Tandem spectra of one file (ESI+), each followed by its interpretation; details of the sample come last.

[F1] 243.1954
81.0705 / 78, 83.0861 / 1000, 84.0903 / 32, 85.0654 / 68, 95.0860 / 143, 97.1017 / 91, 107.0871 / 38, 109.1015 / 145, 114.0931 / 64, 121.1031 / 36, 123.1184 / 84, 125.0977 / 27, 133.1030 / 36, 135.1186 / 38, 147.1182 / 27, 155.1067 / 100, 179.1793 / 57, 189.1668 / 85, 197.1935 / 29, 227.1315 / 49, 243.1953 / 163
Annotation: Likely formula C14H26O3 ([M+H]+, ion C14H27O3+). tR 4.9 min.
Fragment ions: 243.1953 = C14H27O3+ (precursor); 179.1793 = C13H23+ loss of CH2O2 + H2O; 155.1067 = C9H15O2+ loss of C5H12O; 109.1015 = C8H13+ loss of C6H14O3; 97.1017 = C7H13+ loss of C7H14O3; 95.0860 = C7H11+ loss of C7H16O3; 85.0654 = C5H9O+ loss of C9H18O2; 83.0861 = C6H11+ loss of C8H16O3; 81.0705 = C6H9+ loss of C8H18O3

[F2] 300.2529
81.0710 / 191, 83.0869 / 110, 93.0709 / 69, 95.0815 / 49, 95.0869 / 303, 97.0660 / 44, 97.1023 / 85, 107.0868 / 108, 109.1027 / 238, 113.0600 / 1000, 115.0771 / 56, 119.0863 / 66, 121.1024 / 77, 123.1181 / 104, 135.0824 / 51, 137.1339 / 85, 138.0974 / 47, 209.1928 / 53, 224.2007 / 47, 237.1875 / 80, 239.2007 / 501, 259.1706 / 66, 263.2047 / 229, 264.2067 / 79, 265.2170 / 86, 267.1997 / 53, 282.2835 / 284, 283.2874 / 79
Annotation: Composition C17H34NO3+; not identified further. tR 5.0 min.
Fragment ions: 265.2170 = C17H29O2+ loss of H2O + NH3; 239.2007 = C15H27O2+ loss of C2H7NO; 137.1339 = C10H17+ loss of C7H17NO3; 123.1181 = C9H15+ loss of C8H19NO3; 121.1024 = C9H13+ loss of C8H21NO3; 119.0863 = C9H11+ loss of C8H23NO3; 113.0600 = C6H9O2+ loss of C11H25NO; 107.0868 = C8H11+ loss of C9H23NO3; 97.1023 = C7H13+; 97.0660 = C6H9O+; 95.0869 = C7H11+; 93.0709 = C7H9+; 83.0869 = C6H11+; 81.0710 = C6H9+

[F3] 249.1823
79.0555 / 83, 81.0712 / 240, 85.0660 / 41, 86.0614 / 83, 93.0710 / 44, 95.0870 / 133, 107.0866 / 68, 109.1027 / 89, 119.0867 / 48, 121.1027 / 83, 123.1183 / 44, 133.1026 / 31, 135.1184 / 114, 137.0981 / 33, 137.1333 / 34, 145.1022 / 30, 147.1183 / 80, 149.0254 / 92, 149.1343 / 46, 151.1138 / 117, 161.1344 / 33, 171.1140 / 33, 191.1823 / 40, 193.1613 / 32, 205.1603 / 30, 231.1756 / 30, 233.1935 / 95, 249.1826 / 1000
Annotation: Likely formula C14H26O2 ([M+Na]+, ion C14H26NaO2+). Another ion of the same compound would help confirm this. tR 5.2 min.
Fragment ions: 249.1826 = C14H26NaO2+ (precursor); 147.1183 = C11H15+ loss of C3H11NaO2; 137.1333 = C10H17+ loss of C4H9NaO2; 135.1184 = C10H15+ loss of C4H11NaO2; 133.1026 = C10H13+ loss of C4H13NaO2; 123.1183 = C9H15+ loss of C5H11NaO2; 121.1027 = C9H13+ loss of C5H13NaO2; 119.0867 = C9H11+ loss of C5H15NaO2; 109.1027 = C8H13+ loss of C6H13NaO2; 107.0866 = C8H11+ loss of C6H15NaO2; 93.0710 = C7H9+ loss of C7H17NaO2; 85.0660 = C5H9O+ loss of C9H17NaO; 81.0712 = C6H9+ loss of C8H17NaO2; 79.0555 = C6H7+ loss of C8H19NaO2

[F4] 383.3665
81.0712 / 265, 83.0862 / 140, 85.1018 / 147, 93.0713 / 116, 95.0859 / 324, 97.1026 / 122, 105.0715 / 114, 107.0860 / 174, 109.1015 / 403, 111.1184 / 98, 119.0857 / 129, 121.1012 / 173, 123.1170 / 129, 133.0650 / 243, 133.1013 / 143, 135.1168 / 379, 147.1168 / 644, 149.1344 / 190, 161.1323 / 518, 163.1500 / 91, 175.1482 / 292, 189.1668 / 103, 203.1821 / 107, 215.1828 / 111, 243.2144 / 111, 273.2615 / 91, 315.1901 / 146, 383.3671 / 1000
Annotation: Composition C28H47+; not identified further. tR 5.2 min.
Fragment ions: 383.3671 = C28H47+ (precursor); 175.1482 = C13H19+; 161.1323 = C12H17+; 147.1168 = C11H15+; 135.1168 = C10H15+; 133.1013 = C10H13+; 123.1170 = C9H15+; 121.1012 = C9H13+; 119.0857 = C9H11+; 109.1015 = C8H13+; 107.0860 = C8H11+; 97.1026 = C7H13+; 95.0859 = C7H11+; 93.0713 = C7H9+; 85.1018 = C6H13+; 83.0862 = C6H11+; 81.0712 = C6H9+
Ranked candidates: Campesterol, CC(C)C(C)CCC(C)C1CCC2C3CC=C4CC(O)CCC4(C)C3CCC12C as [M+H-H2O]+ 26%; 6alpha-hydroxycampestanol, CC(C)C(C)CCC(C)C1CCC2C3CC(O)C4CC(O)CCC4(C)C3CCC12C as [M+H-2H2O]+ 4%; none of these 70%

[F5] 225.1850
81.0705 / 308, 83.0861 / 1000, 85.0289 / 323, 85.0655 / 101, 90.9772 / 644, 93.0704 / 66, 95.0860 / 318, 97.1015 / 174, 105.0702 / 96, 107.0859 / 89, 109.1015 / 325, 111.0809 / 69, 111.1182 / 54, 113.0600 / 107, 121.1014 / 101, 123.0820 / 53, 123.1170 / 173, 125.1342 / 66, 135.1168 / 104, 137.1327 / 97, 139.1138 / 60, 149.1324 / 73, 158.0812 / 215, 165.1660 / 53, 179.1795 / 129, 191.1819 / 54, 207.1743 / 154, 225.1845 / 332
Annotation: Composition C14H25O2+; not identified further. tR 5.2 min.
Fragment ions: 225.1845 = C14H25O2+ (precursor); 207.1743 = C14H23O+ loss of H2O; 179.1795 = C13H23+ loss of CH2O2; 149.1324 = C11H17+ loss of C3H8O2; 137.1327 = C10H17+ loss of C4H8O2; 135.1168 = C10H15+ loss of C4H10O2; 123.1170 = C9H15+ loss of C5H10O2; 123.0820 = C8H11O+ loss of C6H14O; 121.1014 = C9H13+ loss of C5H12O2; 113.0600 = C6H9O2+ loss of C8H16; 111.1182 = C8H15+ loss of C6H10O2; 111.0809 = C7H11O+ loss of C7H14O; 109.1015 = C8H13+ loss of C6H12O2; 107.0859 = C8H11+ loss of C6H14O2; 105.0702 = C8H9+ loss of C6H16O2; 97.1015 = C7H13+ loss of C7H12O2; 95.0860 = C7H11+ loss of C7H14O2; 93.0704 = C7H9+ loss of C7H16O2; 85.0655 = C5H9O+ loss of C9H16O; 85.0289 = C4H5O2+ loss of C10H20; 83.0861 = C6H11+ loss of C8H14O2; 81.0705 = C6H9+ loss of C8H16O2

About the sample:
Sample origin: Zea mays
Mass spectrometer: Q-Exactive
Study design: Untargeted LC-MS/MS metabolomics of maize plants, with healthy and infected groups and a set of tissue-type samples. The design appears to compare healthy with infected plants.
Health: healthy
Method: Q-Exactive LC-MS/MS
Data set: 3D-Maize I
